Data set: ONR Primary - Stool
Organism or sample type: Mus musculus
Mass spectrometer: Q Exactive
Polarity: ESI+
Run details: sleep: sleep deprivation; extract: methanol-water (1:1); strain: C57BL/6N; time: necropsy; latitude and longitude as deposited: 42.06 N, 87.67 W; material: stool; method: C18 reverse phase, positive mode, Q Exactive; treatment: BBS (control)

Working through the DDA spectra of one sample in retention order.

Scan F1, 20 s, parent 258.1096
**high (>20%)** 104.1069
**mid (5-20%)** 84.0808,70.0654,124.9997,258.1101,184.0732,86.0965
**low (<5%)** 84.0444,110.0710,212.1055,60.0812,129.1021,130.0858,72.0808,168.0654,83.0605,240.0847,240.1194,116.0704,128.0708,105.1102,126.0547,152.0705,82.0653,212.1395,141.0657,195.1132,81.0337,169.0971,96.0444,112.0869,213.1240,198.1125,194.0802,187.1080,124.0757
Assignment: The ion is C8H21NO6P+. Estimated probability 1.00.
Peak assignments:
  258.1101 = C8H21NO6P+ (precursor)
  184.0732 = C5H15NO4P+ (loss of C3H6O2)
  124.9997 = C2H6O4P+
  104.1069 = C5H14NO+
  86.0965 = C5H12N+
  84.0808 = C5H10N+
  84.0444 = C4H6NO+
  70.0654 = C4H8N+

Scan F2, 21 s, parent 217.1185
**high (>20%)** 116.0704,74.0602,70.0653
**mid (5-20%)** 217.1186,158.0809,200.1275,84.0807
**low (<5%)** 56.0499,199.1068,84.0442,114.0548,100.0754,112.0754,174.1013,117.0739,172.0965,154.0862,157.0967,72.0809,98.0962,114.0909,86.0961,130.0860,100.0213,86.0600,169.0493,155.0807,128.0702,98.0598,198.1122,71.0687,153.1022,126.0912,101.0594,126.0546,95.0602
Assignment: The ion is C9H17N2O4+. Likely class: Carboxylic acids and derivatives. Estimated probability 1.00.
Peak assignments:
  217.1186 = C9H17N2O4+ (precursor)
  199.1068 = C9H15N2O3+ (loss of H2O)
  158.0809 = C7H12NO3+ (loss of C2H5NO)
  116.0704 = C5H10NO2+
  84.0807 = C5H10N+
  74.0602 = C3H8NO+
  70.0653 = C4H8N+
  56.0499 = C3H6N+

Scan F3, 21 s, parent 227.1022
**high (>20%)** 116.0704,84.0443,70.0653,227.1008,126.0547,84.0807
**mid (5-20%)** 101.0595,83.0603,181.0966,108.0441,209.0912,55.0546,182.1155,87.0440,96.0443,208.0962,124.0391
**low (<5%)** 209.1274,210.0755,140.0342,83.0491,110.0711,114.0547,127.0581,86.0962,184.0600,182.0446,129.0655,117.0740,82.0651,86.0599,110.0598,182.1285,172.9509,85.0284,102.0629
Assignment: Likely formula C10H14N2O4 ([M+H]+, ion C10H15N2O4+). Likely class: Carboxylic acids and derivatives. Estimated probability 0.82.
Peak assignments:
  227.1008 = C10H15N2O4+ (precursor)
  210.0755 = C10H12NO4+ (loss of NH3)
  209.0912 = C10H13N2O3+ (loss of H2O)
  181.0966 = C9H13N2O2+ (loss of CH2O2)
  140.0342 = C6H6NO3+ (loss of C4H9NO)
  126.0547 = C6H8NO2+
  124.0391 = C6H6NO2+
  116.0704 = C5H10NO2+
  108.0441 = C6H6NO+
  101.0595 = C5H9O2+
  96.0443 = C5H6NO+
  87.0440 = C4H7O2+
  84.0807 = C5H10N+
  84.0443 = C4H6NO+
  83.0603 = C4H7N2+
  70.0653 = C4H8N+
  55.0546 = C4H7+

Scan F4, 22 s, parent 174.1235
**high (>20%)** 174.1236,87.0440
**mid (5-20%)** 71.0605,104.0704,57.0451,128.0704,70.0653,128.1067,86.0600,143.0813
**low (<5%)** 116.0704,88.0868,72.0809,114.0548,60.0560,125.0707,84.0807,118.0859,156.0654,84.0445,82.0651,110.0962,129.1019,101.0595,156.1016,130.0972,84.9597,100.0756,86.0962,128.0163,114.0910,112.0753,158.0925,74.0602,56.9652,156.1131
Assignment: Likely formula C7H15N3O2 ([M+H]+, ion C7H16N3O2+). Likely class: Carboxylic acids and derivatives. Estimated probability 0.92.
Peak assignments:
  174.1236 = C7H16N3O2+ (precursor)
  143.0813 = C6H11N2O2+ (loss of CH5N)
  130.0972 = C5H12N3O+ (loss of C2H4O)
  129.1019 = C6H13N2O+ (loss of CH3NO)
  128.0704 = C6H10NO2+ (loss of CH6N2)
  125.0707 = C6H9N2O+ (loss of CH7NO)
  118.0859 = C5H12NO2+ (loss of C2H4N2)
  116.0704 = C5H10NO2+ (loss of C2H6N2)
  114.0548 = C5H8NO2+ (loss of C2H8N2)
  104.0704 = C4H10NO2+ (loss of C3H6N2)
  101.0595 = C5H9O2+ (loss of C2H7N3)
  88.0868 = C3H10N3+ (loss of C4H6O2)
  87.0440 = C4H7O2+ (loss of C3H9N3)
  86.0600 = C4H8NO+ (loss of C3H8N2O)
  84.0807 = C5H10N+ (loss of C2H6N2O2)
  84.0445 = C4H6NO+ (loss of C3H10N2O)
  82.0651 = C5H8N+ (loss of C2H8N2O2)
  72.0809 = C4H10N+
  71.0605 = C3H7N2+
  70.0653 = C4H8N+
  57.0451 = C2H5N2+
Structure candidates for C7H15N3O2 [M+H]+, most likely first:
  CN=C(NC)NCCCC(=O)O (in silico), p=0.21
  something else, p=0.79

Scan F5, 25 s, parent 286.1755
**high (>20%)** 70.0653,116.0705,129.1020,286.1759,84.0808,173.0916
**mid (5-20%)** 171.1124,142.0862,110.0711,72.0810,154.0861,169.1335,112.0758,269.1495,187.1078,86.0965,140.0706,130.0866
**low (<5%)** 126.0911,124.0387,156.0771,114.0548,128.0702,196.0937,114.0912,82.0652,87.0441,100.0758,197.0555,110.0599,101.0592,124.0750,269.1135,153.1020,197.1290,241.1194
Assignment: Likely formula C13H23N3O4 ([M+H]+, ion C13H24N3O4+). Likely class: Carboxylic acids and derivatives. Estimated probability 0.96.
Peak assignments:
  286.1759 = C13H24N3O4+ (precursor)
  269.1495 = C13H21N2O4+ (loss of NH3)
  187.1078 = C8H15N2O3+ (loss of C5H9NO)
  173.0916 = C7H13N2O3+
  171.1124 = C8H15N2O2+
  169.1335 = C9H17N2O+
  156.0771 = C6H10N3O2+
  154.0861 = C8H12NO2+
  142.0862 = C7H12NO2+
  140.0706 = C7H10NO2+
  130.0866 = C6H12NO2+
  129.1020 = C6H13N2O+
  128.0702 = C6H10NO2+
  126.0911 = C7H12NO+
  124.0387 = C6H6NO2+
  116.0705 = C5H10NO2+
  114.0912 = C6H12NO+
  114.0548 = C5H8NO2+
  112.0758 = C6H10NO+
  110.0711 = C5H8N3+
  86.0965 = C5H12N+
  84.0808 = C5H10N+
  82.0652 = C5H8N+
  72.0810 = C4H10N+
  70.0653 = C4H8N+
Structure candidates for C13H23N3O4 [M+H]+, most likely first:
  NCCCCCC(=O)NCC(=O)N1CCCC1C(=O)O, p=0.17
  CC(=O)NC(CCCCN)C(=O)N1CCCC1C(=O)O (in silico), p=0.07
  something else, p=0.76

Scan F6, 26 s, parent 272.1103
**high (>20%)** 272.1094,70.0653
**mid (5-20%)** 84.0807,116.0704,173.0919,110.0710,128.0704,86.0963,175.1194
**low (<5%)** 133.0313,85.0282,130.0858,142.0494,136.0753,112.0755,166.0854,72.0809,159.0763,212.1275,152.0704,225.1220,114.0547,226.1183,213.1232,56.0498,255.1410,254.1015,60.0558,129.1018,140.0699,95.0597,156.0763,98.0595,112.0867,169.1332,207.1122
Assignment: The ion is C10H19NNaO6+. This ion alone may not settle the call. Estimated probability 0.91.
Peak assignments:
  272.1094 = C10H19NNaO6+ (precursor)
  166.0854 = C9H12NO2+
  152.0704 = C8H10NO2+
  142.0494 = C6H8NO3+
  140.0699 = C7H10NO2+
  136.0753 = C8H10NO+
  130.0858 = C6H12NO2+
  128.0704 = C6H10NO2+
  116.0704 = C5H10NO2+
  114.0547 = C5H8NO2+
  112.0755 = C6H10NO+
  98.0595 = C5H8NO+
  86.0963 = C5H12N+
  85.0282 = C4H5O2+
  84.0807 = C5H10N+
  72.0809 = C4H10N+
  70.0653 = C4H8N+
  56.0498 = C3H6N+

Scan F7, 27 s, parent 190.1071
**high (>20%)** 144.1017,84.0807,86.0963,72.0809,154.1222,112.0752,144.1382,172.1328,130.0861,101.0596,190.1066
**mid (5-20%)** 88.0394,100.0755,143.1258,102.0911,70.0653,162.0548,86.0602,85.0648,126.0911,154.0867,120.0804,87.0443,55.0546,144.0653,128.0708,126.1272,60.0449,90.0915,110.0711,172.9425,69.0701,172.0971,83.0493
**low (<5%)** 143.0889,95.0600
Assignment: The ion is C8H16NO4+. Estimated probability 1.00.
Peak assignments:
  190.1066 = C8H16NO4+ (precursor)
  172.0971 = C8H14NO3+ (loss of H2O)
  154.0867 = C8H12NO2+ (loss of 2 H2O)
  144.1017 = C7H14NO2+ (loss of CH2O2)
  144.0653 = C6H10NO3+ (loss of C2H6O)
  130.0861 = C6H12NO2+ (loss of C2H4O2)
  128.0708 = C6H10NO2+ (loss of C2H6O2)
  126.0911 = C7H12NO+ (loss of CH2O2 + H2O)
  112.0752 = C6H10NO+ (loss of C2H6O3)
  102.0911 = C5H12NO+ (loss of C3H4O3)
  101.0596 = C5H9O2+ (loss of C3H7NO2)
  100.0755 = C5H10NO+ (loss of C3H6O3)
  90.0915 = C4H12NO+
  88.0394 = C3H6NO2+
  87.0443 = C4H7O2+
  86.0963 = C5H12N+
  86.0602 = C4H8NO+
  85.0648 = C5H9O+
  84.0807 = C5H10N+
  83.0493 = C5H7O+
  72.0809 = C4H10N+
  70.0653 = C4H8N+
  69.0701 = C5H9+
  60.0449 = C2H6NO+
  55.0546 = C4H7+

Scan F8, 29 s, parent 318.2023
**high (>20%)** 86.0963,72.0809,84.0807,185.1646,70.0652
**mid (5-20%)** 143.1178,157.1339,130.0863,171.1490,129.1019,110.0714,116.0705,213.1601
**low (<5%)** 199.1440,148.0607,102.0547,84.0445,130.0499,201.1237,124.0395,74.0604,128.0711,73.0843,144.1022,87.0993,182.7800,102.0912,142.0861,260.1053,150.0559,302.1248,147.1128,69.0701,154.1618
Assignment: Likely formula C14H27N3O5 ([M+H]+, ion C14H28N3O5+). Estimated probability 0.96.
Peak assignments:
  213.1601 = C11H21N2O2+
  199.1440 = C10H19N2O2+
  185.1646 = C10H21N2O+
  171.1490 = C9H19N2O+
  157.1339 = C8H17N2O+
  148.0607 = C5H10NO4+
  143.1178 = C7H15N2O+
  130.0863 = C6H12NO2+
  129.1019 = C6H13N2O+
  116.0705 = C5H10NO2+
  110.0714 = C5H8N3+
  102.0547 = C4H8NO2+
  86.0963 = C5H12N+
  84.0807 = C5H10N+
  72.0809 = C4H10N+
  70.0652 = C4H8N+

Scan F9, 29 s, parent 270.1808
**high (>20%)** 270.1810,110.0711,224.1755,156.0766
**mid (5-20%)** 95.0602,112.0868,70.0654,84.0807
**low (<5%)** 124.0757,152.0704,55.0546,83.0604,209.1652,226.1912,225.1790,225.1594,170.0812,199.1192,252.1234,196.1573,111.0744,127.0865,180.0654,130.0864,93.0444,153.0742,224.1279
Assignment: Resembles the [M+H]+ spectrum of a known compound (CCCCCC(CC)NC(Cc1cnc[nH]1)C(=O)O, m/z 268.2020); the precursor differs by +O -CH2. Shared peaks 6, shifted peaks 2. Ion C13H24N3O3+, neutral C13H23N3O3. The formula is firmer than the structure.
Peak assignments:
  270.1810 = C13H24N3O3+ (precursor)
  226.1912 = C12H24N3O+ (loss of CO2)
  224.1755 = C12H22N3O+ (loss of CH2O2)
  156.0766 = C6H10N3O2+
  112.0868 = C5H10N3+
  110.0711 = C5H8N3+
  95.0602 = C5H7N2+
  93.0444 = C5H5N2+
  83.0604 = C4H7N2+

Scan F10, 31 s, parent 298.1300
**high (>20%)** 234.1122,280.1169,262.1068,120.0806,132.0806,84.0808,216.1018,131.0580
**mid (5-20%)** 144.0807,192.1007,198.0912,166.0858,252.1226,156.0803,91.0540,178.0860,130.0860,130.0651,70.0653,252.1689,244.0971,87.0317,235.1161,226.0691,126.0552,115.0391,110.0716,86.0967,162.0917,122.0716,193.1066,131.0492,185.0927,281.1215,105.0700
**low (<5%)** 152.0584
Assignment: Likely formula C14H19NO6 ([M+H]+, ion C14H20NO6+). Likely class: Carboxylic acids and derivatives. Estimated probability 0.95.
Peak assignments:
  280.1169 = C14H18NO5+ (loss of H2O)
  262.1068 = C14H16NO4+ (loss of 2 H2O)
  252.1226 = C13H18NO4+ (loss of CH2O2)
  244.0971 = C14H14NO3+ (loss of 3 H2O)
  234.1122 = C13H16NO3+ (loss of CH2O2 + H2O)
  216.1018 = C13H14NO2+ (loss of CH6O4)
  198.0912 = C13H12NO+
  192.1007 = C11H14NO2+
  178.0860 = C10H12NO2+
  166.0858 = C9H12NO2+
  162.0917 = C10H12NO+
  156.0803 = C11H10N+
  144.0807 = C10H10N+
  132.0806 = C9H10N+
  131.0492 = C9H7O+
  130.0860 = C6H12NO2+
  130.0651 = C9H8N+
  126.0552 = C6H8NO2+
  120.0806 = C8H10N+
  115.0391 = C5H7O3+
  105.0700 = C8H9+
  91.0540 = C7H7+
  86.0967 = C5H12N+
  84.0808 = C5H10N+
  70.0653 = C4H8N+
Structure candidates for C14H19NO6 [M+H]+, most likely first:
  O=C(O)C(Cc1ccccc1)NCC1(O)OCC(O)C1O, p=0.24
  O=C(O)C(Cc1ccccc1)NCC(=O)C(O)C(O)CO, p=0.19
  something else, p=0.57

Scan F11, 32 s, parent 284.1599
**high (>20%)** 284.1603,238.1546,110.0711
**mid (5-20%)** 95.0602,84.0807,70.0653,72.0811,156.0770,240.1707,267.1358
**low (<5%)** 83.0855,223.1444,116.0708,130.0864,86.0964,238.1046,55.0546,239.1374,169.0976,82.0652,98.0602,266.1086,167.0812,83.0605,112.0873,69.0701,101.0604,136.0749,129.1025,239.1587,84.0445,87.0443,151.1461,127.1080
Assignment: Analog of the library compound (CCCC(C)NC(Cc1cnc[nH]1)C(=O)O); mass difference +58.0055, +C2H2O2. (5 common, 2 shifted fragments) Likely C13H21N3O4, observed as [M+H]+. Treat the relationship as a lead only.
Peak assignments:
  284.1603 = C13H22N3O4+ (precursor)
  240.1707 = C12H22N3O2+ (loss of CO2)
  238.1546 = C12H20N3O2+ (loss of CH2O2)
  156.0770 = C6H10N3O2+
  112.0873 = C5H10N3+
  110.0711 = C5H8N3+
  95.0602 = C5H7N2+
  83.0605 = C4H7N2+

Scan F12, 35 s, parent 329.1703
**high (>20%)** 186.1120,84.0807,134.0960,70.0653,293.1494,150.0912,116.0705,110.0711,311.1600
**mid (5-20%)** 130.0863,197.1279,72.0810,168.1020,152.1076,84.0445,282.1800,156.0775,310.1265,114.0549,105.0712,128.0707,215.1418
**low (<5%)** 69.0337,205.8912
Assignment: Likely formula C15H24N2O6 ([M+H]+, ion C15H25N2O6+). Likely class: Carboxylic acids and derivatives. Estimated probability 0.94.
Peak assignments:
  311.1600 = C15H23N2O5+ (loss of H2O)
  293.1494 = C15H21N2O4+ (loss of 2 H2O)
  197.1279 = C10H17N2O2+
  186.1120 = C9H16NO3+
  168.1020 = C9H14NO2+
  152.1076 = C9H14NO+
  150.0912 = C9H12NO+
  134.0960 = C9H12N+
  130.0863 = C6H12NO2+
  128.0707 = C6H10NO2+
  116.0705 = C5H10NO2+
  114.0549 = C5H8NO2+
  84.0807 = C5H10N+
  84.0445 = C4H6NO+
  72.0810 = C4H10N+
  70.0653 = C4H8N+
  69.0337 = C4H5O+

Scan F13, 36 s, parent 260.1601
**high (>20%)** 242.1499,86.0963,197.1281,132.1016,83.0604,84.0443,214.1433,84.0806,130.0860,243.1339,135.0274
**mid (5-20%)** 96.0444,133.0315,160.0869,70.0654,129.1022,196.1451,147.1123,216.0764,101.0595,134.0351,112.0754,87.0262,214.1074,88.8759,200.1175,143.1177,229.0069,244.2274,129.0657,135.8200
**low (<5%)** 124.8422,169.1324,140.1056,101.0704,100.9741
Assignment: Likely formula C11H21N3O4 ([M+H]+, ion C11H22N3O4+). Likely class: Carboxylic acids and derivatives. Estimated probability 0.97.
Peak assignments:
  243.1339 = C11H19N2O4+ (loss of NH3)
  242.1499 = C11H20N3O3+ (loss of H2O)
  214.1074 = C10H16NO4+ (loss of CH6N2)
  197.1281 = C10H17N2O2+ (loss of CH5NO2)
  196.1451 = C10H18N3O+ (loss of CH2O2 + H2O)
  169.1324 = C9H17N2O+ (loss of C2H5NO3)
  160.0869 = C9H10N3+
  147.1123 = C6H15N2O2+
  143.1177 = C7H15N2O+
  132.1016 = C6H14NO2+
  130.0860 = C6H12NO2+
  129.1022 = C6H13N2O+
  129.0657 = C5H9N2O2+
  112.0754 = C6H10NO+
  101.0704 = C4H9N2O+
  101.0595 = C5H9O2+
  96.0444 = C5H6NO+
  86.0963 = C5H12N+
  84.0806 = C5H10N+
  84.0443 = C4H6NO+
  83.0604 = C4H7N2+
  70.0654 = C4H8N+

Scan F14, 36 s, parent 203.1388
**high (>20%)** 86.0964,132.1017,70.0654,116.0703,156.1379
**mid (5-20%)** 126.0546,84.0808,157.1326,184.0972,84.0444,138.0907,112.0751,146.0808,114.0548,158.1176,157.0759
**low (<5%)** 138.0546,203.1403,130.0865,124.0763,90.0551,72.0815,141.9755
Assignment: Likely formula C9H18N2O3 ([M+H]+, ion C9H19N2O3+). Likely class: Carboxylic acids and derivatives. Estimated probability 0.95.
Peak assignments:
  203.1403 = C9H19N2O3+ (precursor)
  158.1176 = C8H16NO2+ (loss of CH3NO)
  157.1326 = C8H17N2O+ (loss of CH2O2)
  146.0808 = C6H12NO3+ (loss of C3H7N)
  138.0907 = C8H12NO+ (loss of CH7NO2)
  132.1017 = C6H14NO2+ (loss of C3H5NO)
  130.0865 = C6H12NO2+ (loss of C3H7NO)
  126.0546 = C6H8NO2+ (loss of C3H11NO)
  116.0703 = C5H10NO2+ (loss of C4H9NO)
  114.0548 = C5H8NO2+ (loss of C4H11NO)
  112.0751 = C6H10NO+ (loss of C3H9NO2)
  86.0964 = C5H12N+
  84.0808 = C5H10N+
  84.0444 = C4H6NO+
  70.0654 = C4H8N+

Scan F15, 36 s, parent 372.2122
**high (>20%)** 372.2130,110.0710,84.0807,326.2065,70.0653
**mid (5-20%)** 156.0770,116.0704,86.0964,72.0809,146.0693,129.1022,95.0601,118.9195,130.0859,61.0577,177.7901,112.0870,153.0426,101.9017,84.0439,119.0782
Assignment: The ion is C17H30N3O6+. Estimated probability 0.95.
Peak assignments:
  372.2130 = C17H30N3O6+ (precursor)
  326.2065 = C16H28N3O4+ (loss of CH2O2)
  156.0770 = C6H10N3O2+
  130.0859 = C6H12NO2+
  129.1022 = C6H13N2O+
  116.0704 = C5H10NO2+
  112.0870 = C5H10N3+
  110.0710 = C5H8N3+
  95.0601 = C5H7N2+
  86.0964 = C5H12N+
  84.0807 = C5H10N+
  84.0439 = C4H6NO+
  72.0809 = C4H10N+
  70.0653 = C4H8N+

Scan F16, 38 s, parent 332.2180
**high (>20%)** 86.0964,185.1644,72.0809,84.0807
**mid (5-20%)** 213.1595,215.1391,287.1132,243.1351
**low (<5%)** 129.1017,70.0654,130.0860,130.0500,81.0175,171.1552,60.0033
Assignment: Likely formula C15H29N3O5 ([M+H]+, ion C15H30N3O5+). Estimated probability 0.96.
Peak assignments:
  215.1391 = C10H19N2O3+
  213.1595 = C11H21N2O2+
  185.1644 = C10H21N2O+
  129.1017 = C6H13N2O+
  86.0964 = C5H12N+
  84.0807 = C5H10N+
  72.0809 = C4H10N+
  70.0654 = C4H8N+
Structure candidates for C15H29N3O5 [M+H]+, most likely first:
  Leu-Val-Thr, CC(C)CC(N)C(=O)NC(C(=O)NC(C(=O)O)C(C)O)C(C)C, p=0.09
  Ile-Val-Thr, CCC(C)C(N)C(=O)NC(C(=O)NC(C(=O)O)C(C)O)C(C)C, p=0.03
  something else, p=0.88

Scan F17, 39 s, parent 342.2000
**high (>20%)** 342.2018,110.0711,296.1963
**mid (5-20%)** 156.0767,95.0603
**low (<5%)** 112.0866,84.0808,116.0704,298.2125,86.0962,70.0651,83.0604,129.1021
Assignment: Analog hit: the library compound | CCCCCCCCC(=O)NC(Cc1c[nH]cn1)C(=O)O | [M+H]+ | delta +46.0055 | +CH2O2. 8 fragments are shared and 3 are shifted. Formula C16H27N3O5, [M+H]+. The scaffold is a hypothesis.
Peak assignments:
  342.2018 = C16H28N3O5+ (precursor)
  298.2125 = C15H28N3O3+ (loss of CO2)
  296.1963 = C15H26N3O3+ (loss of CH2O2)
  156.0767 = C6H10N3O2+
  129.1021 = C6H13N2O+
  116.0704 = C5H10NO2+
  112.0866 = C5H10N3+
  110.0711 = C5H8N3+
  95.0603 = C5H7N2+
  86.0962 = C5H12N+
  84.0808 = C5H10N+
  83.0604 = C4H7N2+
  70.0651 = C4H8N+

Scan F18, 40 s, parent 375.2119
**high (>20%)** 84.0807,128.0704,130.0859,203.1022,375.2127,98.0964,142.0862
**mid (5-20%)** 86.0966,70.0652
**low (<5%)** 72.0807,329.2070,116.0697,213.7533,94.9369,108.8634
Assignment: Ion formula probably C17H31N2O7+. This ion alone may not settle the call. Estimated probability 0.78.
Peak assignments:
  375.2127 = C17H31N2O7+ (precursor)
  329.2070 = C16H29N2O5+ (loss of CH2O2)
  203.1022 = C8H15N2O4+
  142.0862 = C7H12NO2+
  130.0859 = C6H12NO2+
  128.0704 = C6H10NO2+
  116.0697 = C5H10NO2+
  98.0964 = C6H12N+
  86.0966 = C5H12N+
  84.0807 = C5H10N+
  72.0807 = C4H10N+
  70.0652 = C4H8N+
